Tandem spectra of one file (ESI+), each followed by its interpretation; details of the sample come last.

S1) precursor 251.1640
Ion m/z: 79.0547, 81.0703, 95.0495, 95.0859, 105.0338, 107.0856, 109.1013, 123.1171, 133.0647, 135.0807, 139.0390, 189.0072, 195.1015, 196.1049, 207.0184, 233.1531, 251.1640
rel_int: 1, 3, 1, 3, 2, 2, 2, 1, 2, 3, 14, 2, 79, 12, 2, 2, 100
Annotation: The ion is C15H23O3+. Confidence 1.00. RT 4.9 min.
Fragment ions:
- 251.1640 C15H23O3+ precursor
- 195.1015 C11H15O3+ (C4H8 lost)
- 139.0390 C7H7O3+

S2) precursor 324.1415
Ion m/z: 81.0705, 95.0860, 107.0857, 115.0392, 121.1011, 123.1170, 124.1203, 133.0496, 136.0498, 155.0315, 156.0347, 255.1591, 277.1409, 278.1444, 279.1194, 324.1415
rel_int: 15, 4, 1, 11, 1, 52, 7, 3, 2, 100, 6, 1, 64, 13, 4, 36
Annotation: Ion C14H23NNaO6+, likely [M+Na]+ of C14H23NO6; structure open. Likely class: Fatty Acyls. Confidence 0.97. RT 5.0 min.
Fragment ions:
- 324.1415 C14H23NNaO6+ precursor
- 155.0315 C5H8NaO4+
- 115.0392 C5H7O3+
- 81.0705 C6H9+

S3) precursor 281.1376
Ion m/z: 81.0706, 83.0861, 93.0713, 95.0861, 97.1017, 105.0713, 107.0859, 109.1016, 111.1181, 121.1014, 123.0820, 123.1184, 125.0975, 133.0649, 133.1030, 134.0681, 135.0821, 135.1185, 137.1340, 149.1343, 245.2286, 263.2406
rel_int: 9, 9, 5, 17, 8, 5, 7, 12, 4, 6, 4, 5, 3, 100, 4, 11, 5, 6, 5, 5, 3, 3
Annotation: The ion is C15H21O5+. Confidence 0.99. RT 5.1 min.
Fragment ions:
- 133.0649 C9H9O+
- 121.1014 C9H13+
- 109.1016 C8H13+
- 107.0859 C8H11+
- 97.1017 C7H13+
- 95.0861 C7H11+
- 83.0861 C6H11+
- 81.0706 C6H9+

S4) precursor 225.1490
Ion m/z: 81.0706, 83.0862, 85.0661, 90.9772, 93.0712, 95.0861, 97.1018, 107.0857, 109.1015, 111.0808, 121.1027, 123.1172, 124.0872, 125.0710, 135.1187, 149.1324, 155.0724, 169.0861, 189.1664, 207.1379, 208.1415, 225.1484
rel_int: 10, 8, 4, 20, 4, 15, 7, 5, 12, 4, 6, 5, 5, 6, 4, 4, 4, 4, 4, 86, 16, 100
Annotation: Best ion formula, uncertain: C13H21O3+. Confidence 0.81. RT 5.1 min.
Fragment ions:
- 225.1484 C13H21O3+ precursor
- 207.1379 C13H19O2+ (H2O lost)
- 169.0861 C9H13O3+ (C4H8 lost)
- 149.1324 C11H17+ (C2H4O3 lost)
- 111.0808 C7H11O+
- 109.1015 C8H13+
- 107.0857 C8H11+
- 97.1018 C7H13+
- 95.0861 C7H11+
- 83.0862 C6H11+
- 81.0706 C6H9+

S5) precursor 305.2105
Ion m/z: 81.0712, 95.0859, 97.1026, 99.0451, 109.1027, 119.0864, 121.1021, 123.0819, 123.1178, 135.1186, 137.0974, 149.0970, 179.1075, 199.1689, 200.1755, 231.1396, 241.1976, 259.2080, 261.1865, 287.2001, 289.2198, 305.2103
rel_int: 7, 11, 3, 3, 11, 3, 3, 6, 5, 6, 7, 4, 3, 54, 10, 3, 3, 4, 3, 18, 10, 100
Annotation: The ion is C19H29O3+. Confidence 0.99. RT 5.1 min.
Fragment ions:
- 305.2103 C19H29O3+ precursor
- 287.2001 C19H27O2+ (H2O lost)
- 261.1865 C17H25O2+ (C2H4O lost)
- 231.1396 C15H19O2+ (C4H10O lost)
- 199.1689 C12H23O2+
- 179.1075 C11H15O2+
- 149.0970 C10H13O+
- 137.0974 C9H13O+
- 121.1021 C9H13+
- 119.0864 C9H11+
- 99.0451 C5H7O2+
- 95.0859 C7H11+

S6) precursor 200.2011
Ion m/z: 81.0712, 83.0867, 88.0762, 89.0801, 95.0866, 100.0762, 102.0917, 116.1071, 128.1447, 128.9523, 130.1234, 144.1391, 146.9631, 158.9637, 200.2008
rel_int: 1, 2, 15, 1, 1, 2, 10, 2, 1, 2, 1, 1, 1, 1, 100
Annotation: Ion C12H26NO+, likely [M+H]+ of C12H25NO; structure open. Confidence 0.99. RT 5.1 min.
Chance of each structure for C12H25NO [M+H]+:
- 44% Dodecanamide, CCCCCCCCCCCC(N)=O
- 5% N,N-Dimethyldecanamide, CCCCCCCCCC(=O)N(C)C
- 51% none of these
Fragment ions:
- 200.2008 C12H26NO+ precursor
- 128.1447 C8H18N+ (C4H8O lost)
- 116.1071 C6H14NO+ (C6H12 lost)
- 102.0917 C5H12NO+ (C7H14 lost)
- 100.0762 C5H10NO+
- 95.0866 C7H11+
- 88.0762 C4H10NO+
- 83.0867 C6H11+

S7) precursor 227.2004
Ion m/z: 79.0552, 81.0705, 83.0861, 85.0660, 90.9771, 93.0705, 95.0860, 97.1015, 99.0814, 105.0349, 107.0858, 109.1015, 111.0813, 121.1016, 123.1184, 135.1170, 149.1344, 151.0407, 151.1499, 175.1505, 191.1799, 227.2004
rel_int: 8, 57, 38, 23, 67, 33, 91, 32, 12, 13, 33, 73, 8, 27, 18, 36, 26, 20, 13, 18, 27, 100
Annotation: Ion C14H27O2+, likely [M+H]+ of C14H26O2; structure open. Confidence 0.98. RT 5.1 min.
Fragment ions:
- 227.2004 C14H27O2+ precursor
- 191.1799 C14H23+ (2 H2O lost)
- 121.1016 C9H13+
- 111.0813 C7H11O+
- 109.1015 C8H13+
- 107.0858 C8H11+
- 99.0814 C6H11O+
- 97.1015 C7H13+
- 95.0860 C7H11+
- 93.0705 C7H9+
- 83.0861 C6H11+
- 81.0705 C6H9+
- 79.0552 C6H7+

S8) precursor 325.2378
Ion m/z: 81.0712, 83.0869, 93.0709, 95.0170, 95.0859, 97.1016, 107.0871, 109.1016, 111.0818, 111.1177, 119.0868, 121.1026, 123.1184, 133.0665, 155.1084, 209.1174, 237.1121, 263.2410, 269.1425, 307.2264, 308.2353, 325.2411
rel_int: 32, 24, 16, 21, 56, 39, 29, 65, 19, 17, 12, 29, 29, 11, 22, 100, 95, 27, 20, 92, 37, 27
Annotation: The ion is C19H33O4+. Confidence 0.91. RT 5.2 min.
Fragment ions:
- 325.2411 C19H33O4+ precursor
- 308.2353 C19H32O3+•
- 307.2264 C19H31O3+ (H2O lost)
- 209.1174 C12H17O3+
- 119.0868 C9H11+
- 111.1177 C8H15+
- 109.1016 C8H13+
- 97.1016 C7H13+
- 95.0859 C7H11+
- 93.0709 C7H9+

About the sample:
Listed for the study as a whole: Homo sapiens, environmental samples
MS platform: Orbitrap (Q-Exactive)
Study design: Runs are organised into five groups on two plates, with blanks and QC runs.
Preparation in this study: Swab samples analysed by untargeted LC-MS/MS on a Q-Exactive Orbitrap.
Material: swab
Repository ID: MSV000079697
